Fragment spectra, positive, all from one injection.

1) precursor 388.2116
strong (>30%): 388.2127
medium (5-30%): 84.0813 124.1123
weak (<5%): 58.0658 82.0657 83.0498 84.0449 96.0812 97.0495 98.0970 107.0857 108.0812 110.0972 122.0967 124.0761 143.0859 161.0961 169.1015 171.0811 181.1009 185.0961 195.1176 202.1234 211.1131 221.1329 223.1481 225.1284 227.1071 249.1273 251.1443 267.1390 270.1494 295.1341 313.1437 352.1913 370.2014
Ion formula C22H30NO5+; adduct and structure open. Confidence 0.99. Observed at 123 s.
Annotated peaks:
  388.2127: C22H30NO5+ (precursor)
  370.2014: C22H28NO4+
  352.1913: C22H26NO3+
  313.1437: C19H21O4+
  295.1341: C19H19O3+
  270.1494: C17H20NO2+
  267.1390: C18H19O2+
  227.1071: C15H15O2+
  225.1284: C16H17O+
  221.1329: C17H17+
  202.1234: C13H16NO+
  185.0961: C13H13O+
  181.1009: C14H13+
  171.0811: C12H11O+
  169.1015: C13H13+
  161.0961: C11H13O+
  124.1123: C8H14N+
  124.0761: C7H10NO+
  122.0967: C8H12N+
  108.0812: C7H10N+
  107.0857: C8H11+
  98.0970: C6H12N+
  96.0812: C6H10N+
  84.0813: C5H10N+
  84.0449: C4H6NO+
  83.0498: C5H7O+
  82.0657: C5H8N+
  58.0658: C3H8N+

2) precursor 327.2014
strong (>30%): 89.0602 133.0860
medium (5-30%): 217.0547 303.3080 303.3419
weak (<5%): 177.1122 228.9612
[M+H]+ of C14H30O8: heptaethylene glycol, OCCOCCOCCOCCOCCOCCOCCO. Likely class: Organooxygen compounds. Confidence 0.95. Observed at 151 s.
Annotated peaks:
  177.1122: C8H17O4+
  133.0860: C6H13O3+
  89.0602: C4H9O2+
Chance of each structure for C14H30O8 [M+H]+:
  heptaethylene glycol, OCCOCCOCCOCCOCCOCCOCCO: 0.95
  something else: 0.05

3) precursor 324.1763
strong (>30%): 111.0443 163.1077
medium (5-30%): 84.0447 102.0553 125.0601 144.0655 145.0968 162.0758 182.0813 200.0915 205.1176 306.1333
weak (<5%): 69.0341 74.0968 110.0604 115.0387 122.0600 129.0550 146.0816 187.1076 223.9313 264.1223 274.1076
Likely formula C12H25N3O7 ([M+H]+, ion C12H26N3O7+). Confidence 0.93. Observed at 181 s.
Annotated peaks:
  205.1176: C8H17N2O4+
  200.0915: C9H14NO4+
  187.1076: C8H15N2O3+
  182.0813: C9H12NO3+
  163.1077: C6H15N2O3+
  162.0758: C6H12NO4+
  145.0968: C6H13N2O2+
  144.0655: C6H10NO3+
  125.0601: C7H9O2+
  115.0387: C5H7O3+
  111.0443: C6H7O2+
  102.0553: C4H8NO2+
  84.0447: C4H6NO+
Chance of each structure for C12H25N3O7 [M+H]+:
  4-O-(6-Amino-6-deoxy-glucopyranosyl)-2-deoxy-streptamine, NCC1OC(OC2C(N)CC(N)C(O)C2O)C(O)C(O)C1O: 0.30
  Paromamine, NC1CC(N)C(OC2OC(CO)C(O)C(O)C2N)C(O)C1O: 0.23
  Tobramycin, fragment AB or degraded, NC1CC(N)C(OC2OC(CO)C(O)C(N)C2O)C(O)C1O: 0.04
  something else: 0.43

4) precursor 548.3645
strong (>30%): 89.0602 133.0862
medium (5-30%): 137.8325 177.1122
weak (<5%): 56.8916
Likely formula C24H50O12 ([M+NH4]+, ion C24H54NO12+). Likely class: Organooxygen compounds. Confidence 0.93. Observed at 213 s.
Annotated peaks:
  177.1122: C8H17O4+
  133.0862: C6H13O3+
  89.0602: C4H9O2+
Chance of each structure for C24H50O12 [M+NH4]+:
  CCOCCOCCOCCOCCOCCOCCOCCOCCOCCOCCOCCO (in silico): 0.13
  something else: 0.87

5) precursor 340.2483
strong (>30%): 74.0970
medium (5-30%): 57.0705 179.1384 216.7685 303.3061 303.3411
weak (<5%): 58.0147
Ion formula C19H34NO4+; adduct and structure open. Confidence 0.97. Observed at 217 s.
Annotated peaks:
  74.0970: C4H12N+
  57.0705: C4H9+

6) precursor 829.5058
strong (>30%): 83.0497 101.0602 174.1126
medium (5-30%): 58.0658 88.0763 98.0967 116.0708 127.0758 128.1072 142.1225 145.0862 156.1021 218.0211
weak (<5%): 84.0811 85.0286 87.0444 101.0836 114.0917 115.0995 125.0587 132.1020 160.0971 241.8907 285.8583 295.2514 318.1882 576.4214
Ion formula C42H73N2O14+; adduct and structure open. Likely class: Organooxygen compounds. Confidence 1.00. Observed at 232 s.
Annotated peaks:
  174.1126: C8H16NO3+
  156.1021: C8H14NO2+
  145.0862: C7H13O3+
  142.1225: C8H16NO+
  132.1020: C6H14NO2+
  128.1072: C7H14NO+
  127.0758: C7H11O2+
  116.0708: C5H10NO2+
  101.0602: C5H9O2+
  98.0967: C6H12N+
  88.0763: C4H10NO+
  84.0811: C5H10N+
  83.0497: C5H7O+
  58.0658: C3H8N+

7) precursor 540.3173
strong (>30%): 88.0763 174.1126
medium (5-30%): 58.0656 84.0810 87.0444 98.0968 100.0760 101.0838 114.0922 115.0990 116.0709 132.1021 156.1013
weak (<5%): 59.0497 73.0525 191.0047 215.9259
Ion formula C28H46NO9+; adduct and structure open. Likely class: Organooxygen compounds. Confidence 1.00. Observed at 235 s.
Annotated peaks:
  174.1126: C8H16NO3+
  156.1013: C8H14NO2+
  132.1021: C6H14NO2+
  116.0709: C5H10NO2+
  114.0922: C6H12NO+
  100.0760: C5H10NO+
  98.0968: C6H12N+
  88.0763: C4H10NO+
  87.0444: C4H7O2+
  84.0810: C5H10N+
  58.0656: C3H8N+

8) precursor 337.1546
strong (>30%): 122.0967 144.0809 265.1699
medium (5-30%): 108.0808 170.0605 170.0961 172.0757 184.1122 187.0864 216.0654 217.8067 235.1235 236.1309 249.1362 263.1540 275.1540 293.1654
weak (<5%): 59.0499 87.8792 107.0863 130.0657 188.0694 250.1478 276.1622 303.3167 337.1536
Likely formula C20H20N2O3 ([M+H]+, ion C20H21N2O3+). Confidence 0.73. Observed at 252 s.
Annotated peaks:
  337.1536: C20H21N2O3+ (precursor)
  293.1654: C19H21N2O+
  275.1540: C19H19N2+
  265.1699: C18H21N2+
  263.1540: C18H19N2+
  235.1235: C16H15N2+
  216.0654: C12H10NO3+
  187.0864: C11H11N2O+
  184.1122: C13H14N+
  172.0757: C11H10NO+
  170.0961: C12H12N+
  170.0605: C11H8NO+
  144.0809: C10H10N+
  130.0657: C9H8N+
  122.0967: C8H12N+
  108.0808: C7H10N+

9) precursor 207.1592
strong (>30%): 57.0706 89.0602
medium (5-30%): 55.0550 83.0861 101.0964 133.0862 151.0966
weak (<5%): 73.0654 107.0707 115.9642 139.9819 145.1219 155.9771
[M+H]+ of C10H22O4: Triethylene glycol monobutyl ether, CCCCOCCOCCOCCO. Likely class: Organooxygen compounds. Confidence 0.91. Observed at 266 s.
Annotated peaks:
  151.0966: C6H15O4+
  133.0862: C6H13O3+
  101.0964: C6H13O+
  89.0602: C4H9O2+
  83.0861: C6H11+
  57.0706: C4H9+
  55.0550: C4H7+
Chance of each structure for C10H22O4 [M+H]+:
  Triethylene glycol monobutyl ether, CCCCOCCOCCOCCO: 0.91
  something else: 0.09

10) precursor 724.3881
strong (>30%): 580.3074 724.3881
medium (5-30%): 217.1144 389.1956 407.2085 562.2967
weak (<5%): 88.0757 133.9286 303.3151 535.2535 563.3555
Likely formula C35H59NO13 ([M+Na]+, ion C35H59NNaO13+). Confidence 0.91. Observed at 270 s.
Annotated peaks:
  724.3881: C35H59NNaO13+ (precursor)
  563.3555: C30H52NaO8+
  535.2535: C26H40NaO10+
  389.1956: C22H29O6+
  88.0757: C4H10NO+
Chance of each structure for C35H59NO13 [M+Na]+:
  Turimycin, COC1C(O)CC(=O)OC(C)CC=CC=CC(O)C(C)CC(CC=O)C1OC1OC(C)C(OC2CC(C)(O)C(O)C(C)O2)C(N(C)C)C1O: 0.46
  COC1C(O)CC(=O)OC(C)CC=CC=CC(O)C(C)CC(C(C)=O)C1OC1OC(C)C(OC2CC(C)(O)C(O)C(C)O2)C(N(C)C)C1O: 0.04
  something else: 0.50

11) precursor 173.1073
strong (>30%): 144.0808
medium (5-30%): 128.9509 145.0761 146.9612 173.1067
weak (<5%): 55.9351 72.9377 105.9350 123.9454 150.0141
Ion formula C11H13N2+; adduct and structure open. Confidence 1.00. Observed at 277 s.
Annotated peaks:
  173.1067: C11H13N2+ (precursor)
  145.0761: C9H9N2+
  144.0808: C10H10N+

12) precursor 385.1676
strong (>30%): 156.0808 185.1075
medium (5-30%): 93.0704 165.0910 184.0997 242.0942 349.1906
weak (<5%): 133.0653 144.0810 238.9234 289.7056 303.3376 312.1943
Tentative composition C22H26ClN2O2+. Confidence 0.50. Observed at 309 s.
Annotated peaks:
  349.1906: C22H25N2O2+
  242.0942: C12H17ClNO2+
  185.1075: C12H13N2+
  165.0910: C10H13O2+
  156.0808: C11H10N+
  133.0653: C9H9O+
  93.0704: C7H9+

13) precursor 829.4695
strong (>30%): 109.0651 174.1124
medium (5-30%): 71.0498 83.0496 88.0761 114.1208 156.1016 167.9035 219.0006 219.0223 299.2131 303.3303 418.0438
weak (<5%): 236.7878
Ion formula C41H69N2O15+; adduct and structure open. Confidence 0.95. Observed at 359 s.
Annotated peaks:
  299.2131: C19H27N2O+
  174.1124: C8H16NO3+
  156.1016: C8H14NO2+
  109.0651: C7H9O+
  88.0761: C4H10NO+
  83.0496: C5H7O+
  71.0498: C4H7O+

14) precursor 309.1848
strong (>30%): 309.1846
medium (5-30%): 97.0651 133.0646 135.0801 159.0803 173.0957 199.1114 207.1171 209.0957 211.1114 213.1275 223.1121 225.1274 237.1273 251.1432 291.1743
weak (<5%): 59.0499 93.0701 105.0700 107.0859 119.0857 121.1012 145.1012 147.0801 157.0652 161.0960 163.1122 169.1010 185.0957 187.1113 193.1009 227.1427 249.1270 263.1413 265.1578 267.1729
Ion formula C21H25O2+; adduct and structure open. Confidence 1.00. Observed at 368 s.
Annotated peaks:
  309.1846: C21H25O2+ (precursor)
  291.1743: C21H23O+
  251.1432: C18H19O+
  249.1270: C18H17O+
  237.1273: C17H17O+
  227.1427: C16H19O+
  225.1274: C16H17O+
  223.1121: C16H15O+
  213.1275: C15H17O+
  211.1114: C15H15O+
  209.0957: C15H13O+
  207.1171: C16H15+
  199.1114: C14H15O+
  193.1009: C15H13+
  187.1113: C13H15O+
  185.0957: C13H13O+
  173.0957: C12H13O+
  169.1010: C13H13+
  163.1122: C11H15O+
  161.0960: C11H13O+
  159.0803: C11H11O+
  157.0652: C11H9O+
  147.0801: C10H11O+
  145.1012: C11H13+
  135.0801: C9H11O+
  133.0646: C9H9O+
  121.1012: C9H13+
  119.0857: C9H11+
  107.0859: C8H11+
  105.0700: C8H9+
  97.0651: C6H9O+
  93.0701: C7H9+
  59.0499: C3H7O+
Chance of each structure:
  Gestrinone, C#CC1(O)CCC2C3CCC4=CC(=O)CCC4=C3C=CC21CC as [M+H]+: 0.28
  C=C=CC1CC2(C)C(=O)CCC2C2CCC3=CC(=O)CCC3=C12 as [M+H]+: 0.13
  CC12CC=C3C4=C(CCC3C1CCC21OCCC1=O)CC(=O)CC4 as [M+H-H2O]+: 0.05
  something else: 0.54

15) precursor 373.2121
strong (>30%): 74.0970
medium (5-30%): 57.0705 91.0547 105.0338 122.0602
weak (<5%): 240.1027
Tentative composition C21H29N2O4+. Confidence 0.60. Observed at 376 s.
Annotated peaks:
  122.0602: C7H8NO+
  105.0338: C7H5O+
  91.0547: C7H7+
  74.0970: C4H12N+
  57.0705: C4H9+

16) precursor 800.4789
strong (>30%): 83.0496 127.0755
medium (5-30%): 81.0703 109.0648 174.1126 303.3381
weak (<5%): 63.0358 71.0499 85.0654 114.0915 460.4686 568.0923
Ion formula C41H70NO14+; adduct and structure open. Confidence 0.99. Observed at 382 s.
Annotated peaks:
  174.1126: C8H16NO3+
  127.0755: C7H11O2+
  109.0648: C7H9O+
  85.0654: C5H9O+
  83.0496: C5H7O+
  81.0703: C6H9+
  71.0499: C4H7O+

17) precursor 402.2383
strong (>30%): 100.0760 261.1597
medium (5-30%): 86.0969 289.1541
Ion formula C22H32N3O4+; adduct and structure open. May be an in-source fragment. Confidence 0.94. Observed at 458 s.
Annotated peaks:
  289.1541: C16H21N2O3+
  261.1597: C15H21N2O2+
  100.0760: C5H10NO+
  86.0969: C5H12N+

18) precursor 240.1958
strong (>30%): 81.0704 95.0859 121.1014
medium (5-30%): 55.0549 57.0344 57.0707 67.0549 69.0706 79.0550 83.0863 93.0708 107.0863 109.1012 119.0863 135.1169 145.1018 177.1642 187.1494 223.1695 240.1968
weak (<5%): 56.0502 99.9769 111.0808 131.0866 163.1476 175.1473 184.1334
Ion formula C14H26NO2+; adduct and structure open. Confidence 0.99. Observed at 475 s.
Annotated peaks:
  240.1968: C14H26NO2+ (precursor)
  223.1695: C14H23O2+
  184.1334: C10H18NO2+
  177.1642: C13H21+
  145.1018: C11H13+
  135.1169: C10H15+
  131.0866: C10H11+
  121.1014: C9H13+
  119.0863: C9H11+
  111.0808: C7H11O+
  109.1012: C8H13+
  107.0863: C8H11+
  95.0859: C7H11+
  93.0708: C7H9+
  83.0863: C6H11+
  81.0704: C6H9+
  79.0550: C6H7+
  69.0706: C5H9+
  67.0549: C5H7+
  57.0707: C4H9+
  57.0344: C3H5O+
  55.0549: C4H7+

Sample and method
Acquired on: Q Exactive HF
Preparation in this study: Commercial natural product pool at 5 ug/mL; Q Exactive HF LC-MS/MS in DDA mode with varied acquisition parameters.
This injection: dose: 5 ug/mL; material: commercial natural products pool; method: DDA, Top 7
Project: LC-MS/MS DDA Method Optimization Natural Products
Keywords: Natural compounds, Parameters, DDA
